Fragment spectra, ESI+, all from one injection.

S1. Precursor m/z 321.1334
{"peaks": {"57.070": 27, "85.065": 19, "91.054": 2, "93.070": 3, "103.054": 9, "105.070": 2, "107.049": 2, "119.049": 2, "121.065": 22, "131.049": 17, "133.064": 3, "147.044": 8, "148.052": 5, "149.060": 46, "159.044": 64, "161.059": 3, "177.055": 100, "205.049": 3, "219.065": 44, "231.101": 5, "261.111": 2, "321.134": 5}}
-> The ion is C17H21O6+. (p = 0.99). Retention time: 14.8 min.
Peaks: 321.134 precursor | 231.101 C14H15O3+ | 219.065 C12H11O4+ | 177.055 C10H9O3+ | 159.044 C10H7O2+ | 149.060 C9H9O2+ | 147.044 C9H7O2+ | 131.049 C9H7O+ | 121.065 C8H9O+ | 103.054 C8H7+ | 85.065 C5H9O+ | 57.070 C4H9+

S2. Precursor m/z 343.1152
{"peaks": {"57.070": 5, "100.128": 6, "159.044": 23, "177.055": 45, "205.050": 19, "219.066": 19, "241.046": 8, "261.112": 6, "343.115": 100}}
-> The ion is C17H20NaO6+. This ion alone may not settle the call. (p = 0.97). Retention time: 14.8 min.
Peaks: 343.115 precursor | 261.112 C15H17O4+ | 219.066 C12H11O4+ | 205.050 C11H9O4+ | 177.055 C10H9O3+ | 159.044 C10H7O2+ | 57.070 C4H9+

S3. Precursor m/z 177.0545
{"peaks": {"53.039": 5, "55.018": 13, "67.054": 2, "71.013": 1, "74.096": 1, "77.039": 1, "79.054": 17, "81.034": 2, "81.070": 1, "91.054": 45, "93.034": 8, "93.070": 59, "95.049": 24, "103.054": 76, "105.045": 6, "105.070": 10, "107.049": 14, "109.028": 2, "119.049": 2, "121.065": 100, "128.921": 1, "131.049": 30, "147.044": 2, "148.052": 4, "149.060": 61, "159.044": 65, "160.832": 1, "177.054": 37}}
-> The ion is C10H9O3+. (p = 1.00) May be an in-source fragment of S1. Retention time: 14.8 min.
Peaks: 177.054 precursor | 159.044 C10H7O2+ | 149.060 C9H9O2+ | 131.049 C9H7O+ | 121.065 C8H9O+ | 107.049 C7H7O+ | 105.070 C8H9+ | 103.054 C8H7+ | 95.049 C6H7O+ | 93.070 C7H9+ | 93.034 C6H5O+ | 91.054 C7H7+ | 79.054 C6H7+ | 55.018 C3H3O+ | 53.039 C4H5+

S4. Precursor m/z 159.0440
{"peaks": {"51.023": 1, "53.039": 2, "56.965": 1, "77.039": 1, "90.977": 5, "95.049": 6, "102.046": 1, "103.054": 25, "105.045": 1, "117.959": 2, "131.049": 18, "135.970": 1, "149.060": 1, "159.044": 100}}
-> The ion is C10H7O2+. (p = 1.00). Retention time: 14.8 min.
Peaks: 159.044 precursor | 131.049 C9H7O+ | 103.054 C8H7+

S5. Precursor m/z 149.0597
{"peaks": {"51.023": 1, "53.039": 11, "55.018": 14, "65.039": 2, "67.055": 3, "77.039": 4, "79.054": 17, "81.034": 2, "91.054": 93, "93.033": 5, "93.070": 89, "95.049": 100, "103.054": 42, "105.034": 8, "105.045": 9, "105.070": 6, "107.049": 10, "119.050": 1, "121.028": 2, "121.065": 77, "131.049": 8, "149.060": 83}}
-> The ion is C9H9O2+. (p = 1.00). Retention time: 14.8 min.
Peaks: 149.060 precursor | 131.049 C9H7O+ | 121.065 C8H9O+ | 107.049 C7H7O+ | 105.070 C8H9+ | 105.034 C7H5O+ | 103.054 C8H7+ | 95.049 C6H7O+ | 93.070 C7H9+ | 93.033 C6H5O+ | 91.054 C7H7+ | 79.054 C6H7+ | 77.039 C6H5+ | 55.018 C3H3O+ | 53.039 C4H5+

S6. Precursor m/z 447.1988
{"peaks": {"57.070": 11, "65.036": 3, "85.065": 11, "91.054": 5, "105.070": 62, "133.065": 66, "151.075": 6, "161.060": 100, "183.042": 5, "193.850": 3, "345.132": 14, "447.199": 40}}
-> [M+Na]+ of C22H32O8. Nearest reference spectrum Didrovaltrate, CC(=O)OC1CC2C(COC(=O)CC(C)C)=COC(OC(=O)CC(C)C)C2C12CO2; the fit is partial, so an isomer is as likely. Compound class: Lipids and lipid-like molecules > Prenol lipids. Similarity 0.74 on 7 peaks. Retention time: 14.8 min.
Peaks: 447.199 precursor | 161.060 C10H9O2+ | 151.075 C9H11O2+ | 133.065 C9H9O+ | 105.070 C8H9+ | 91.054 C7H7+ | 85.065 C5H9O+ | 57.070 C4H9+

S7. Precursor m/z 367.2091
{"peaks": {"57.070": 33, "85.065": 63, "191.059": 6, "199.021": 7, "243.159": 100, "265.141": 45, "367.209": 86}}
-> The ion is C18H32NaO6+. (p = 0.96). Retention time: 14.8 min.
Possible structures for C18H32O6 [M+Na]+ (probability): Triisovalerin, CC(C)CC(=O)OCC(COC(=O)CC(C)C)OC(=O)CC(C)C, p=25% | CCCCC(=O)OCC(COC(=O)C(C)(C)C)OC(=O)CC(C)C, p=10% | [4-(2-methylpropoxy)-4-oxo-2-pentanoyloxybutyl] pentanoate, CCCCC(=O)OCC(CC(=O)OCC(C)C)OC(=O)CCCC, p=7% | CCCCC(=O)OCC(COC(=O)C(C)(C)C)OC(=O)CCCC, p=7% | [2-(3-methylbutanoyloxy)-3-pentanoyloxypropyl] pentanoate, CCCCC(=O)OCC(COC(=O)CCCC)OC(=O)CC(C)C, p=7% | something else, p=44%
Peaks: 367.209 precursor | 265.141 C13H22NaO4+ | 243.159 C13H23O4+ | 199.021 C6H8NaO6+ | 85.065 C5H9O+ | 57.070 C4H9+

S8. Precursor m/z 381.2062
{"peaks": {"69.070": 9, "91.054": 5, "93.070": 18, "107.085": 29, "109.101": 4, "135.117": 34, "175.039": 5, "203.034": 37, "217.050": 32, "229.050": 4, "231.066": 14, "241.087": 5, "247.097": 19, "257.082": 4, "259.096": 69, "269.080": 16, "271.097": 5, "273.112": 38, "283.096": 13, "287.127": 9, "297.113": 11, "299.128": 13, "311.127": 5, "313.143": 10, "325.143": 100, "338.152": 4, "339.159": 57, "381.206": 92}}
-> Best ion formula, uncertain: C24H29O4+. (p = 0.76). Retention time: 15.2 min.
Peaks: 381.206 precursor | 339.159 C21H23O4+ | 325.143 C20H21O4+ | 313.143 C19H21O4+ | 311.127 C19H19O4+ | 299.128 C18H19O4+ | 287.127 C17H19O4+ | 283.096 C17H15O4+ | 273.112 C16H17O4+ | 271.097 C16H15O4+ | 269.080 C16H13O4+ | 259.096 C15H15O4+ | 247.097 C14H15O4+ | 231.066 C13H11O4+ | 229.050 C13H9O4+ | 217.050 C12H9O4+ | 203.034 C11H7O4+ | 175.039 C10H7O3+ | 135.117 C10H15+ | 109.101 C8H13+ | 107.085 C8H11+ | 93.070 C7H9+ | 91.054 C7H7+ | 69.070 C5H9+

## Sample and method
MS platform: Q Exactive
Study design: A library of natural product samples arranged in multi-well plates was profiled by LC-MS/MS in positive mode on a Q Exactive for GNPS spectral library building. No treatment comparison is designed.
Preparation in this study: Natural product library plates analysed by LC-MS/MS, Q Exactive, positive ionisation mode.
Method: Q Exactive, positive mode
Material: natural product library plate
Title: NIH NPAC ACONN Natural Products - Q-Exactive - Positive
